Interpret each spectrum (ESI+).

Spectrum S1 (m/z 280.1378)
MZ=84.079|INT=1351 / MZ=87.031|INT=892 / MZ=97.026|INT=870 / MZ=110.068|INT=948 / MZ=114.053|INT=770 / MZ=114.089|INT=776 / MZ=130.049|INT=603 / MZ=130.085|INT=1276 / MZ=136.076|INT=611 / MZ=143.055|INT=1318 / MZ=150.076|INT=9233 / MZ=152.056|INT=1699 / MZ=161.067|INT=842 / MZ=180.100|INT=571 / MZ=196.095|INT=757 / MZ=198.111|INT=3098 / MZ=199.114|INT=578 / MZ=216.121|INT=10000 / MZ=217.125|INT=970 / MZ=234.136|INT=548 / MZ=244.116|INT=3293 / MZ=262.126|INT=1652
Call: Likely formula C11H21NO7 ([M+H]+, ion C11H22NO7+). Class: Carboxylic acids and derivatives. tR 0.3 min.
Ranked candidates for C11H21NO7 [M+H]+: N-(1-Deoxy-1-fructosyl)valine, CC(C)C(NCC1(O)OC(CO)C(O)C1O)C(=O)O 0.09; CC(C)C(NCC(=O)C(O)C(O)C(O)CO)C(=O)O 0.08; CC(C)C(NC(C=O)C(O)C(O)C(O)CO)C(=O)O 0.07; N-(1-deoxy-fructopyranos-1-yl)-valine betaine, CC(C)C(NCC1(O)OCC(O)C(O)C1O)C(=O)O 0.06; other 0.70
Peaks: m/z 262.126 C11H20NO6+; m/z 244.116 C11H18NO5+; m/z 216.121 C10H18NO4+; m/z 198.111 C10H16NO3+; m/z 196.095 C10H14NO3+; m/z 180.100 C10H14NO2+; m/z 152.056 C4H10NO5+; m/z 150.076 C5H12NO4+; m/z 136.076 C8H10NO+; m/z 130.085 C6H12NO2+; m/z 130.049 C5H8NO3+; m/z 114.089 C6H12NO+; m/z 114.053 C5H8NO2+; m/z 84.079 C5H10N+

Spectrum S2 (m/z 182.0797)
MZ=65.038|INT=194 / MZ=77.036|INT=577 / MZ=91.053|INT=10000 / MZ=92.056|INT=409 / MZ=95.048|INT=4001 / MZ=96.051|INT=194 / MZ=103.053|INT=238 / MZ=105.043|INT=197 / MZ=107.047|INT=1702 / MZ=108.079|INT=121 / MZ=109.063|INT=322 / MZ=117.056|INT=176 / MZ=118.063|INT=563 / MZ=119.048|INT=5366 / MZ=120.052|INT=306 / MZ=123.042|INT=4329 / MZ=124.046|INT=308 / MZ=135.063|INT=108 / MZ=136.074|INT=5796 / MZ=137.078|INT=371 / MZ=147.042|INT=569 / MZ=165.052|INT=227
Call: C9H11NO3, seen as [M+H]+. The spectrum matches Tyrosine, c1(O)ccc(CC(N)C(=O)O)cc1 (MSI level 2). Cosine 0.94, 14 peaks. tR 0.3 min.
Peaks: m/z 165.052 C9H9O3+; m/z 147.042 C9H7O2+; m/z 136.074 C8H10NO+ tyrosine immonium; m/z 123.042 C7H7O2+; m/z 119.048 C8H7O+; m/z 118.063 C8H8N+; m/z 109.063 C7H9O+ (piece *Cc1ccc(O)cc1); m/z 107.047 C7H7O+ hydroxybenzyl; m/z 103.053 C8H7+; m/z 95.048 C6H7O+ (piece *c1ccc(O)cc1); m/z 91.053 C7H7+ benzyl/tropylium; m/z 77.036 C6H5+ phenyl; m/z 65.038 C5H5+

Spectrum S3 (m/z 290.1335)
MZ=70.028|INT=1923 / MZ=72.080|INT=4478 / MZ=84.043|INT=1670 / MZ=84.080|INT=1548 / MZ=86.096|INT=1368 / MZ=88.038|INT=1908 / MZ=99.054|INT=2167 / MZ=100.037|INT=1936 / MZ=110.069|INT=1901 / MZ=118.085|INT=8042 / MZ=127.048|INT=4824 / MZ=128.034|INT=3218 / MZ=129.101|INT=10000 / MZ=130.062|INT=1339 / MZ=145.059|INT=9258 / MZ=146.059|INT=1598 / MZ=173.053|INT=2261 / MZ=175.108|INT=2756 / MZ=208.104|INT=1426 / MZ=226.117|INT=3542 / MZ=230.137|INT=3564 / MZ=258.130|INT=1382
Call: Likely formula C11H19N3O6 ([M+H]+, ion C11H20N3O6+). tR 0.4 min.
Ranked candidates for C11H19N3O6 [M+H]+: Asp-Gly-Val, CC(C)C(NC(=O)CNC(=O)C(N)CC(=O)O)C(=O)O 0.10; CC(C)C(NC(=O)CNC(=O)CC(N)C(=O)O)C(=O)O (in silico) 0.07; other 0.83
Peaks: m/z 226.117 C10H16N3O3+; m/z 175.108 C7H15N2O3+; m/z 173.053 C6H9N2O4+; m/z 146.059 C9H8NO+; m/z 145.059 C5H9N2O3+; m/z 130.062 C9H8N+; m/z 129.101 C6H13N2O+; m/z 128.034 C5H6NO3+; m/z 127.048 C5H7N2O2+; m/z 118.085 C5H12NO2+; m/z 110.069 C5H8N3+; m/z 100.037 C4H6NO2+; m/z 99.054 C4H7N2O+; m/z 88.038 C3H6NO2+; m/z 86.096 C5H12N+; m/z 84.080 C5H10N+; m/z 84.043 C4H6NO+; m/z 72.080 C4H10N+; m/z 70.028 C3H4NO+

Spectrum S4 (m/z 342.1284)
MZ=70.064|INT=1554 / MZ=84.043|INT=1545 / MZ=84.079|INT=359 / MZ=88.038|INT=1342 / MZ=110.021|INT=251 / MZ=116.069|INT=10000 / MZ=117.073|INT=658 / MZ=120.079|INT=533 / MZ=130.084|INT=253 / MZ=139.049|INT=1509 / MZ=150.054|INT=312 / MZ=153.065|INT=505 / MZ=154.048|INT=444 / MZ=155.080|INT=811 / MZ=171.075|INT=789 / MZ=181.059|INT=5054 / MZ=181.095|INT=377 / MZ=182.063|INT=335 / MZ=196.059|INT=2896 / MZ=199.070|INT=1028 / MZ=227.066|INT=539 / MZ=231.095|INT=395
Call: Likely formula C14H19N3O7 ([M+H]+, ion C14H20N3O7+). tR 0.5 min.
Ranked candidates: O=C(O)CC(NC(=O)C1CCC(=O)N1)C(=O)N1CCCC1C(=O)O as [M+H]+ (in silico) 0.15; Glu-Asp-Pro, NC(CCC(=O)O)C(=O)NC(CC(=O)O)C(=O)N1CCCC1C(=O)O as [M+H-H2O]+ 0.05; other 0.80
Peaks: m/z 199.070 C8H11N2O4+; m/z 196.059 C9H10NO4+; m/z 181.059 C8H9N2O3+; m/z 171.075 C7H11N2O3+; m/z 155.080 C7H11N2O2+; m/z 154.048 C7H8NO3+; m/z 153.065 C7H9N2O2+; m/z 139.049 C6H7N2O2+; m/z 120.079 C8H10N+; m/z 116.069 C5H10NO2+; m/z 88.038 C3H6NO2+; m/z 84.043 C4H6NO+; m/z 70.064 C4H8N+

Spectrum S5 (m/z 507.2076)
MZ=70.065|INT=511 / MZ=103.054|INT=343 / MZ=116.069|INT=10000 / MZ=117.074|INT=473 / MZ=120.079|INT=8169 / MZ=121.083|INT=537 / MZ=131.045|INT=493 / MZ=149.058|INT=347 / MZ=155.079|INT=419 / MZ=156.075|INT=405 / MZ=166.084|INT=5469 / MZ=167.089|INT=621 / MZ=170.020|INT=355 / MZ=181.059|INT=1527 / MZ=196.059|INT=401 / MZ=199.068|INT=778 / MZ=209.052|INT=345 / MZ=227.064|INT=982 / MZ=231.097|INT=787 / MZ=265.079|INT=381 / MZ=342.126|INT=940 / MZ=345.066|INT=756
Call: Likely formula C23H30N4O9 ([M+H]+, ion C23H31N4O9+). tR 0.5 min.
Peaks: m/z 342.126 C14H20N3O7+; m/z 231.097 C9H15N2O5+; m/z 227.064 C9H11N2O5+; m/z 199.068 C8H11N2O4+; m/z 196.059 C9H10NO4+; m/z 181.059 C8H9N2O3+; m/z 166.084 C9H12NO2+; m/z 156.075 C6H10N3O2+; m/z 155.079 C7H11N2O2+; m/z 131.045 C4H7N2O3+; m/z 120.079 C8H10N+; m/z 116.069 C5H10NO2+; m/z 70.065 C4H8N+

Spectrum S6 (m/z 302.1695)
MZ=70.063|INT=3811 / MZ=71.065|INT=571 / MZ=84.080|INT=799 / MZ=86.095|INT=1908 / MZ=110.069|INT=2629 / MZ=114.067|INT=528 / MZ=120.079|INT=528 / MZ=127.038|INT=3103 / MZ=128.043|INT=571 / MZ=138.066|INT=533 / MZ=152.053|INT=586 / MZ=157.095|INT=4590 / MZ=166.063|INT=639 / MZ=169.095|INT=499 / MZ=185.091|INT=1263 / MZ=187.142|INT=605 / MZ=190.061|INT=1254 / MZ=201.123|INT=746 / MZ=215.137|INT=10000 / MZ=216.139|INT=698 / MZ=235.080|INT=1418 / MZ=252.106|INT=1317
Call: Likely formula C13H23N3O5 ([M+H]+, ion C13H24N3O5+). tR 0.5 min.
Ranked candidates for C13H23N3O5 [M+H]+: Ser-Pro-Val, CC(C)C(NC(=O)C1CCCN1C(=O)C(N)CO)C(=O)O 0.45; other 0.55
Peaks: m/z 215.137 C10H19N2O3+; m/z 201.123 C9H17N2O3+; m/z 187.142 C9H19N2O2+; m/z 185.091 C8H13N2O3+; m/z 169.095 C8H13N2O2+; m/z 166.063 C12H8N+; m/z 157.095 C7H13N2O2+; m/z 152.053 C4H10NO5+; m/z 138.066 C6H8N3O+; m/z 127.038 C6H7O3+; m/z 120.079 C8H10N+; m/z 110.069 C5H8N3+; m/z 86.095 C5H12N+; m/z 84.080 C5H10N+; m/z 70.063 C4H8N+

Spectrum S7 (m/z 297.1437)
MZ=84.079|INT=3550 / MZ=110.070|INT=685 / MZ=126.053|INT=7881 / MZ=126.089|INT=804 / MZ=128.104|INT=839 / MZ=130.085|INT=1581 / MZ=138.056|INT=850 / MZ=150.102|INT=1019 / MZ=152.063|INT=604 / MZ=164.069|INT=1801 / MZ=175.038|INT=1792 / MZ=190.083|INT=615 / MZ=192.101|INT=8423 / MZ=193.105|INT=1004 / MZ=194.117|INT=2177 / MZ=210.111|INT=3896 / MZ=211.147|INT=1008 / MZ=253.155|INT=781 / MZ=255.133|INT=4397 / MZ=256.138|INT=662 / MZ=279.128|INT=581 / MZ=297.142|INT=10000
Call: Likely formula C14H20N2O5 ([M+H]+, ion C14H21N2O5+). tR 0.6 min.
Ranked candidates for C14H20N2O5 [M+H]+: CC(=O)NC(CCCCn1cc(O)c(=O)cc1C)C(=O)O (in silico) 0.13; CC(=O)NC(CCCCn1ccc(=O)c(O)c1C)C(=O)O (in silico) 0.04; CC(=O)NC(CCCCn1c(C)cc(O)cc1=O)C(=O)O (in silico) 0.03; other 0.80
Peaks: m/z 297.142 C14H21N2O5+ precursor; m/z 279.128 C14H19N2O4+; m/z 255.133 C12H19N2O4+; m/z 253.155 C13H21N2O3+; m/z 210.111 C11H16NO3+; m/z 194.117 C11H16NO2+; m/z 192.101 C11H14NO2+; m/z 190.083 C11H12NO2+; m/z 164.069 C9H10NO2+; m/z 130.085 C6H12NO2+; m/z 126.089 C7H12NO+; m/z 126.053 C6H8NO2+; m/z 84.079 C5H10N+

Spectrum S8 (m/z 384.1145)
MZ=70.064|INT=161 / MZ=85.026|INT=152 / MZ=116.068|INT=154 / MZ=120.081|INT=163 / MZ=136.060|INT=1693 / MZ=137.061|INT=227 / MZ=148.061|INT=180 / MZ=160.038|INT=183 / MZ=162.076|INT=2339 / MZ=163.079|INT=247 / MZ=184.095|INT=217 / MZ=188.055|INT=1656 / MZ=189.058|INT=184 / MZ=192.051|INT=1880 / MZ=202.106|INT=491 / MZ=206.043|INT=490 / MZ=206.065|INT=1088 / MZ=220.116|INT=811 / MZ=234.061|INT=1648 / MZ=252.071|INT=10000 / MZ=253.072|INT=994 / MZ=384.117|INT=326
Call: [M+H]+ of S-N6-succinyladenosine (C14H17N5O8); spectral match. O=C(O)CC(Nc1ncnc2c1ncn2C1OC(CO)C(O)C1O)C(=O)O. Class: Nucleosides, nucleotides, and analogues / Purine nucleosides. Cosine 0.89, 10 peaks. tR 0.7 min.
Peaks: m/z 252.071 C9H10N5O4+ (piece *n1cnc2c(NC(CC(=O)O)C(=O)O)ncnc21)

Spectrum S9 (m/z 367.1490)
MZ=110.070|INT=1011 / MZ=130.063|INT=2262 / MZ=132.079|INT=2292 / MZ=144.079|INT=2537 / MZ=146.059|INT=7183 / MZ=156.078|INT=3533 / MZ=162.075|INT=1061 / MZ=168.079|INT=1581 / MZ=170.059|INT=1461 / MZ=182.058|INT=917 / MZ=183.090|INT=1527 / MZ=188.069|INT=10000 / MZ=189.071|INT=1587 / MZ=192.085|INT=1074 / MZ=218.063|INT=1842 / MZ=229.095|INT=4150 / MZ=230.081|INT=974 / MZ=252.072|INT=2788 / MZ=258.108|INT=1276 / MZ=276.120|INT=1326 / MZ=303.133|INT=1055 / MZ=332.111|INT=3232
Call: [M+H]+ of C17H22N2O7. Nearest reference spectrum 1-beta-D-Glucopyranosyl-L-tryptophan, NC(Cc1cn(C2OC(CO)C(O)C(O)C2O)c2ccccc12)C(=O)O; the fit is partial, so an isomer is as likely. tR 0.8 min.
Peaks: m/z 332.111 C17H18NO6+; m/z 303.133 C16H19N2O4+; m/z 276.120 C15H18NO4+; m/z 258.108 C15H16NO3+; m/z 230.081 C13H12NO3+; m/z 229.095 C13H13N2O2+; m/z 218.063 C8H12NO6+; m/z 188.069 C11H10NO2+; m/z 183.090 C12H11N2+; m/z 182.058 C12H8NO+; m/z 170.059 C11H8NO+; m/z 168.079 C12H10N+; m/z 156.078 C11H10N+; m/z 146.059 C9H8NO+; m/z 144.079 C10H10N+; m/z 132.079 C9H10N+; m/z 130.063 C9H8N+

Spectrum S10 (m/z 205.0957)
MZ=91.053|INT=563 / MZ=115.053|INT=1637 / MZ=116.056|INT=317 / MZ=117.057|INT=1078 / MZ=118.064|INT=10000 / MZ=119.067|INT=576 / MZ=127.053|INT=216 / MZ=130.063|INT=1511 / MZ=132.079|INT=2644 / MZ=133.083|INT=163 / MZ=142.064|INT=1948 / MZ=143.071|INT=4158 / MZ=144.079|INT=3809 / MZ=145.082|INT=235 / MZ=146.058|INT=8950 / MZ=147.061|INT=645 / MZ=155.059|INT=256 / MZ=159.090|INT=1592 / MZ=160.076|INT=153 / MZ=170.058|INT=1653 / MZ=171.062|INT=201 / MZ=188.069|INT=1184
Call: Level 2: Tryptophan | C11H12N2O2 | [M+H]+ | NC(Cc1c[nH]c2ccccc12)C(=O)O. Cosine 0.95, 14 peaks. tR 0.9 min.
Peaks: m/z 188.069 C11H10NO2+; m/z 170.058 C11H8NO+; m/z 159.090 C10H11N2+ tryptophan immonium; m/z 146.058 C9H8NO+; m/z 144.079 C10H10N+; m/z 142.064 C10H8N+; m/z 132.079 C9H10N+ (piece *Cc1c[nH]c2ccccc12); m/z 130.063 C9H8N+ indolylmethyl (quinolinium); m/z 127.053 C10H7+; m/z 118.064 C8H8N+ (piece *c1c[nH]c2ccccc12); m/z 115.053 C9H7+; m/z 91.053 C7H7+

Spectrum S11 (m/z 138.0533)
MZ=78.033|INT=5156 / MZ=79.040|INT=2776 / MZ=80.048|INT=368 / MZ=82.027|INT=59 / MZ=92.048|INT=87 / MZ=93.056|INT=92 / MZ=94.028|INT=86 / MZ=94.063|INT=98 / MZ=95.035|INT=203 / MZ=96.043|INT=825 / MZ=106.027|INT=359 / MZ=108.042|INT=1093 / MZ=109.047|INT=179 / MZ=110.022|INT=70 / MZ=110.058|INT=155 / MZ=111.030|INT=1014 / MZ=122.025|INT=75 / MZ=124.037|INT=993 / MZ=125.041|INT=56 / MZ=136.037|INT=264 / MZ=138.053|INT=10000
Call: Methyl nicotinate, C7H7NO2, [M+H]+, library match (level 2). SMILES COC(=O)c1cccnc1. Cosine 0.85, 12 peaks. tR 1.1 min.
Peaks: m/z 138.053 C7H8NO2+ precursor; m/z 124.037 C6H6NO2+; m/z 110.058 C6H8NO+; m/z 108.042 C6H6NO+; m/z 106.027 C6H4NO+; m/z 94.063 C6H8N+; m/z 92.048 C6H6N+; m/z 80.048 C5H6N+ (piece *c1cccnc1); m/z 78.033 C5H4N+ (piece *c1cccnc1)

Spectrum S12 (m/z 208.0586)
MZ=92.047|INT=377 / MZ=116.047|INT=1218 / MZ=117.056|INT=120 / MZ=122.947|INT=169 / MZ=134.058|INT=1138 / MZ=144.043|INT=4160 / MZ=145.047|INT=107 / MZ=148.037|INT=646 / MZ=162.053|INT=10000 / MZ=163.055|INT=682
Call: Likely formula C10H9NO4 ([M+H]+, ion C10H10NO4+). Class: Indoles and derivatives. tR 1.5 min.
Ranked candidates for C10H9NO4 [M+H]+: 2-(7-hydroxy-2-oxo-1,3-dihydroindol-3-yl)acetic acid, O=C(O)CC1C(=O)Nc2c(O)cccc21 0.14; 2-(6-hydroxy-2-oxo-1,3-dihydroindol-3-yl)acetic acid, O=C(O)CC1C(=O)Nc2cc(O)ccc21 0.05; 2-(5-hydroxy-2-oxo-1,3-dihydroindol-3-yl)acetic acid, O=C(O)CC1C(=O)Nc2ccc(O)cc21 (in silico) 0.03; other 0.78
Peaks: m/z 162.053 C9H8NO2+; m/z 148.037 C8H6NO2+; m/z 144.043 C9H6NO+; m/z 134.058 C8H8NO+; m/z 116.047 C8H6N+

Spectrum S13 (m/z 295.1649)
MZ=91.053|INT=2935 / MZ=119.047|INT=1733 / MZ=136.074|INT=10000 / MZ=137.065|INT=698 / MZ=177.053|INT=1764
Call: Likely formula C15H22N2O4 ([M+H]+, ion C15H23N2O4+). tR 2.0 min.
Ranked candidates for C15H22N2O4 [M+H]+: H-Tyr-Leu-OH, CC(C)CC(NC(=O)C(N)Cc1ccc(O)cc1)C(=O)O 0.07; H-Tyr-Ile-OH, CCC(C)C(NC(=O)C(N)Cc1ccc(O)cc1)C(=O)O 0.05; other 0.88
Peaks: m/z 177.053 C10H9O3+; m/z 136.074 C8H10NO+; m/z 119.047 C8H7O+; m/z 91.053 C7H7+

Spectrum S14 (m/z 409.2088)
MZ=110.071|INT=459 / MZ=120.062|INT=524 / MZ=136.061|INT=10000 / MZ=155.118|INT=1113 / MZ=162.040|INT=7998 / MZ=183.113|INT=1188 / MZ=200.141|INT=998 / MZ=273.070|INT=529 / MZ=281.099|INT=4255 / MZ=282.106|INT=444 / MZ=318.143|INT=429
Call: No confident match or formula. tR 2.2 min.

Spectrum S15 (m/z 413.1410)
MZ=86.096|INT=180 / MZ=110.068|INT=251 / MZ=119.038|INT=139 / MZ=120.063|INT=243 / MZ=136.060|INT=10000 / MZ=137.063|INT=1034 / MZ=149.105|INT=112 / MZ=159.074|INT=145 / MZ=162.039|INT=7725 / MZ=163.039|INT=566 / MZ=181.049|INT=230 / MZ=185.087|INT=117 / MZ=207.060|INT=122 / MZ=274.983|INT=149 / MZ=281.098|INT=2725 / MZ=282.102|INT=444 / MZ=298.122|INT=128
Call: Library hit: N6-Threonylcarbamoyladenosine; C15H20N6O8; [M+H]+; CC(O)C(NC(=O)Nc1ncnc2c1ncn2C1OC(CO)C(O)C1O)C(=O)O. Belongs to Purine nucleosides. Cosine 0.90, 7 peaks. tR 2.2 min.
Peaks: m/z 281.098 C10H13N6O4+ (piece *n1cnc2c(NC(=O)NC(C(=O)O)C(C)O)ncnc21); m/z 163.039 C9H7O3+

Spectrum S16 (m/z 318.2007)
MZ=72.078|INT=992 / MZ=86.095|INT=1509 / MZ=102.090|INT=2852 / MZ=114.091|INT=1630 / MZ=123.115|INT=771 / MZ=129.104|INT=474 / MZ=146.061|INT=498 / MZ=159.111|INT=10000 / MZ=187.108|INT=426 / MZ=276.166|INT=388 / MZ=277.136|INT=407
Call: Likely formula C14H27N3O5 ([M+H]+, ion C14H28N3O5+). Class: Carboxylic acids and derivatives. tR 2.2 min.
Ranked candidates for C14H27N3O5 [M+H]+: Ser-Val-Leu, CC(C)CC(NC(=O)C(NC(=O)C(N)CO)C(C)C)C(=O)O 0.14; Ser-Val-Ile, CCC(C)C(NC(=O)C(NC(=O)C(N)CO)C(C)C)C(=O)O 0.07; other 0.79
Peaks: m/z 159.111 C7H15N2O2+; m/z 123.115 C9H15+; m/z 114.091 C6H12NO+; m/z 102.090 C5H12NO+; m/z 86.095 C5H12N+

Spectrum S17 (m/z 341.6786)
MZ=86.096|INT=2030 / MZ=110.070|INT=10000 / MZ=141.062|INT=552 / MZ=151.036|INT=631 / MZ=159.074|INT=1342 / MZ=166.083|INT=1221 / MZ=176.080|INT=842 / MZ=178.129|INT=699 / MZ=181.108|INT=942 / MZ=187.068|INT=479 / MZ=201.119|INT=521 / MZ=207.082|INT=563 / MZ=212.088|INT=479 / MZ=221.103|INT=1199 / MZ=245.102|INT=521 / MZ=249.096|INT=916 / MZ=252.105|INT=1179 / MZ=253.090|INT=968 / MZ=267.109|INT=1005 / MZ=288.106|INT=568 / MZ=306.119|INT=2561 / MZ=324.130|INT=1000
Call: Unassigned. tR 2.3 min.

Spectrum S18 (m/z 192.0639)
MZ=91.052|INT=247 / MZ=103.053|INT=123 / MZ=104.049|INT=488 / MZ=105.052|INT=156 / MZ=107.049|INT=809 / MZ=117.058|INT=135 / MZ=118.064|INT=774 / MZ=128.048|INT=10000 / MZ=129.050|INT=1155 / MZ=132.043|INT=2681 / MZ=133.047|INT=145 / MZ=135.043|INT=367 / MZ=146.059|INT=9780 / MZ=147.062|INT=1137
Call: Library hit: (2-oxo-2,3-dihydro-1H-indol-3-yl)acetic acid; C10H9NO3; [M+H]+; O=C(O)CC1C(=O)Nc2ccccc21. The isomer 2-oxo-1,2,3,4-tetrahydroquinoline-4-carboxylic acid (O=C1CC(C(=O)O)c2ccccc2N1) fits about as well. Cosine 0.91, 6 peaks. tR 2.5 min.
Peaks: m/z 146.059 C9H8NO+; m/z 132.043 C8H6NO+; m/z 128.048 C9H6N+; m/z 118.064 C8H8N+; m/z 104.049 C7H6N+; m/z 91.052 C7H7+

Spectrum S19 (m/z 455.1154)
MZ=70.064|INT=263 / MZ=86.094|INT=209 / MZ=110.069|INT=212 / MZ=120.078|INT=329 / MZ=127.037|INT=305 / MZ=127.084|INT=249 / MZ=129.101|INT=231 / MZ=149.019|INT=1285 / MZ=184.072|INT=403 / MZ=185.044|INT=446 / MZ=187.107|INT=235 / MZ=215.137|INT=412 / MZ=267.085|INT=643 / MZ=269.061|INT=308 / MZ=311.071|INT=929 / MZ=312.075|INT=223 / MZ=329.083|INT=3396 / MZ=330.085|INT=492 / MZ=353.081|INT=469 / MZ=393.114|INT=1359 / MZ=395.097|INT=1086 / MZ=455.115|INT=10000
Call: Tentative: Licoagroside B (C18H24O12, [M+Na]+), Cc1occc(=O)c1OC1OC(COC(=O)CC(C)(O)CC(=O)O)C(O)C(O)C1O, or a close isomer. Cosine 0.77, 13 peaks. tR 2.6 min.
Peaks: m/z 455.115 C18H24NaO12+ precursor; m/z 395.097 C18H19O10+; m/z 393.114 C17H22NaO9+; m/z 267.085 C13H15O6+; m/z 185.044 C8H9O5+; m/z 149.019 C6H6NaO3+; m/z 127.037 C6H7O3+

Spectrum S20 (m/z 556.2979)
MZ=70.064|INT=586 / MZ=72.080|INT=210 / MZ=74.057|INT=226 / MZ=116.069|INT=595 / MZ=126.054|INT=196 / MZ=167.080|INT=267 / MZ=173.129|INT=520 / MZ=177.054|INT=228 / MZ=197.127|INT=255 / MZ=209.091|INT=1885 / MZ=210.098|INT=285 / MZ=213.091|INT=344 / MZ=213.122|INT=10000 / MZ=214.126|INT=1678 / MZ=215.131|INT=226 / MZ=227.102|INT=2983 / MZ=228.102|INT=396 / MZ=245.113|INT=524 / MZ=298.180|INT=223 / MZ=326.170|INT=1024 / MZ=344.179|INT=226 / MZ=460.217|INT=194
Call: Likely formula C25H41N5O9 ([M+H]+, ion C25H42N5O9+). tR 2.6 min.
Ranked candidates for C25H41N5O9 [M+H]+: CC(=O)NC(C(=O)NC(C(=O)NC(C(=O)N1CCCC1C(=O)N1CCCC1C(=O)O)C(C)C)C(C)O)C(C)O (in silico) 0.21; other 0.79
Peaks: m/z 326.170 C15H24N3O5+; m/z 227.102 C10H15N2O4+; m/z 213.122 C10H17N2O3+; m/z 209.091 C10H13N2O3+; m/z 116.069 C5H10NO2+; m/z 70.064 C4H8N+

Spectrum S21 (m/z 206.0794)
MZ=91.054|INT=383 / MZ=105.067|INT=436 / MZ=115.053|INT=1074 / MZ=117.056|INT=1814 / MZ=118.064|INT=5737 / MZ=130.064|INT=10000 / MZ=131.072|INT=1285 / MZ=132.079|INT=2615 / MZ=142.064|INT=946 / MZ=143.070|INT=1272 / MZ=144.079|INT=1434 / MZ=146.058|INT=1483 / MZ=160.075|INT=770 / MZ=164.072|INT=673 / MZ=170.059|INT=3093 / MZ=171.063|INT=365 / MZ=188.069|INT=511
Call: [M+H]+, C11H11NO3, O=C(O)C(O)Cc1c[nH]c2ccccc12, Indolelactic acid [level 2]. Class: Organoheterocyclic compounds / Indoles and derivatives. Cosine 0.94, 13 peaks. tR 2.8 min.
Peaks: m/z 188.069 C11H10NO2+; m/z 170.059 C11H8NO+; m/z 160.075 C10H10NO+; m/z 146.058 C9H8NO+; m/z 144.079 C10H10N+; m/z 142.064 C10H8N+; m/z 132.079 C9H10N+ (piece *Cc1c[nH]c2ccccc12); m/z 130.064 C9H8N+ indolylmethyl (quinolinium); m/z 118.064 C8H8N+ (piece *c1c[nH]c2ccccc12); m/z 115.053 C9H7+

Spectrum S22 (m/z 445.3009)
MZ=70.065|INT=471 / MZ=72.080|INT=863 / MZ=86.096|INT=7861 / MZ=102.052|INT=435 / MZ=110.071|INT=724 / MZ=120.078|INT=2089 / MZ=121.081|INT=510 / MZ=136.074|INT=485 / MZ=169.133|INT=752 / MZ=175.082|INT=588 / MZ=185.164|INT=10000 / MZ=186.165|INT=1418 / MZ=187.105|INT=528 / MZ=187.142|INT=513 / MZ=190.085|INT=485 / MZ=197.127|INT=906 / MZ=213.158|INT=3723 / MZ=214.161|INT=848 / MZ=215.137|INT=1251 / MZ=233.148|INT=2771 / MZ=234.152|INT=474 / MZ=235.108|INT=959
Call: Likely formula C21H40N4O6 ([M+H]+, ion C21H41N4O6+). tR 2.8 min.
Peaks: m/z 235.108 C17H15O+; m/z 233.148 C10H21N2O4+; m/z 215.137 C10H19N2O3+; m/z 213.158 C11H21N2O2+; m/z 197.127 C10H17N2O2+; m/z 190.085 C11H12NO2+; m/z 187.142 C9H19N2O2+; m/z 187.105 C8H15N2O3+; m/z 185.164 C10H21N2O+; m/z 175.082 C5H11N4O3+; m/z 169.133 C9H17N2O+; m/z 136.074 C8H10NO+; m/z 120.078 C8H10N+; m/z 110.071 C5H8N3+; m/z 86.096 C5H12N+; m/z 72.080 C4H10N+; m/z 70.065 C4H8N+

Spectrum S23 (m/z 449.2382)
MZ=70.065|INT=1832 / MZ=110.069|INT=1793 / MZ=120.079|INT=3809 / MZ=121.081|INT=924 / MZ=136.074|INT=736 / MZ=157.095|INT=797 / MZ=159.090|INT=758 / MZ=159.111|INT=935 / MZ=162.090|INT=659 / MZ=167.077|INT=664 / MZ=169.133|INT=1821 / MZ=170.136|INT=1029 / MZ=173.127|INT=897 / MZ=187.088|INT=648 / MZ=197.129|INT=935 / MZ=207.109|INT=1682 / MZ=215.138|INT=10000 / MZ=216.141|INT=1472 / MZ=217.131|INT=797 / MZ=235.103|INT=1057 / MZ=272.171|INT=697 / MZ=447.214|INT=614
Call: Likely formula C22H32N4O6 ([M+H]+, ion C22H33N4O6+). Class: Polypeptides. tR 2.9 min.
Ranked candidates for C22H32N4O6 [M+H]+: CC(C)C(NC(=O)C1CCCN1C(=O)C(CO)NC(=O)C(N)Cc1ccccc1)C(=O)O (in silico) 0.20; other 0.80
Peaks: m/z 235.103 C7H15N4O5+; m/z 217.131 C13H17N2O+; m/z 215.138 C10H19N2O3+; m/z 173.127 C8H17N2O2+; m/z 169.133 C9H17N2O+; m/z 162.090 C10H12NO+; m/z 159.111 C7H15N2O2+; m/z 159.090 C10H11N2+; m/z 157.095 C7H13N2O2+; m/z 136.074 C8H10NO+; m/z 120.079 C8H10N+; m/z 110.069 C5H8N3+; m/z 70.065 C4H8N+

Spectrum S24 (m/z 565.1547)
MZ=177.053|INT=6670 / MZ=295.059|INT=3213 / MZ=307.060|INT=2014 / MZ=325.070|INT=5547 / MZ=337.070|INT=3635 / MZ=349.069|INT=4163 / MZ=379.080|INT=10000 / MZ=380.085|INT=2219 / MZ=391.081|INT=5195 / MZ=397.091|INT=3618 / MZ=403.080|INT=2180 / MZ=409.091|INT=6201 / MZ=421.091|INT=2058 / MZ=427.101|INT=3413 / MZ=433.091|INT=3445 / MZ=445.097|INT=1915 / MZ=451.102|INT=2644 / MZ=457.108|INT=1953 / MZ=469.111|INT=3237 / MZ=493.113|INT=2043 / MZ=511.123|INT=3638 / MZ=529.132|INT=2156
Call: Tentative: Isoschaftoside (C26H28O14, [M+H]+), O=c1cc(-c2ccc(O)cc2)oc2c(C3OC(CO)C(O)C(O)C3O)c(O)c(C3OCC(O)C(O)C3O)c(O)c12, or a close isomer. The spectrum does not separate it from Schaftoside (O=c1cc(-c2ccc(O)cc2)oc2c(C3OCC(O)C(O)C3O)c(O)c(C3OC(CO)C(O)C(O)C3O)c(O)c12). tR 3.0 min.
Peaks: m/z 529.132 C26H25O12+; m/z 511.123 C26H23O11+; m/z 493.113 C26H21O10+; m/z 445.097 C18H21O13+; m/z 409.091 C15H21O13+; m/z 391.081 C15H19O12+; m/z 379.080 C14H19O12+; m/z 295.059 C17H11O5+

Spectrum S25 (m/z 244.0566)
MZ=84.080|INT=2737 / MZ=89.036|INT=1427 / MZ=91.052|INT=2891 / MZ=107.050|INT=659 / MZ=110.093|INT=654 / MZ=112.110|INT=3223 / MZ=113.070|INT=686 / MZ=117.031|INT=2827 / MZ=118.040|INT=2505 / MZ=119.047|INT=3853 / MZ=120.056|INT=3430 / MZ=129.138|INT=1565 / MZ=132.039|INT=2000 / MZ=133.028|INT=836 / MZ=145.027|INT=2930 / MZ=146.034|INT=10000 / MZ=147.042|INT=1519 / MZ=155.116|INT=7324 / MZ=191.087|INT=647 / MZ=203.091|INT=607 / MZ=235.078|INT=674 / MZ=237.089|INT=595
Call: Likely formula C11H11NO4 ([M+Na]+, ion C11H11NNaO4+). Class: Indoles and derivatives. Another ion of the same compound would help confirm this. tR 3.0 min.
Peaks: m/z 145.027 C9H5O2+; m/z 133.028 C8H5O2+

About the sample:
Organism or sample type: Mus musculus
Acquired on: maXis
Study design: Fecal metabolomics of mice in a study of how CRTAM modulation affects the balance between gut microbiota and the mucosal immune system, at baseline and during enteric Salmonella infection. Fecal samples were collected from individual mice at several days around infection, alongside extraction blanks.
Sex: female
Treatment: Salmonella infection
Material: feces
Health: healthy
Time: day 0
Method: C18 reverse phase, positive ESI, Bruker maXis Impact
Extract: 50% methanol
Data set: SEED - Mouse Fecal Samples
Keywords: mouse, fecal, CMI, SEED
